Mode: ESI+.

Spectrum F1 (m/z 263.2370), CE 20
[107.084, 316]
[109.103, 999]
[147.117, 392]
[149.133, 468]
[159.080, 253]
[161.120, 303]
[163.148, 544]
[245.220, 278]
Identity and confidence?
Ion formula C18H31O+; adduct and structure open. RT 2.3 min.
Fragment ions: 163.148: C12H19+; 149.133: C11H17+; 147.117: C11H15+; 109.103: C8H13+; 107.084: C8H11+

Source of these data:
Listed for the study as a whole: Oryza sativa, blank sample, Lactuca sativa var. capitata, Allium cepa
Instrument: Waters Xevo G2 Q-Tof
Run details: organism: Lactuca sativa var. crispa; tissue: leaf, stem; growth med: soil (promix and vermiculite)
Data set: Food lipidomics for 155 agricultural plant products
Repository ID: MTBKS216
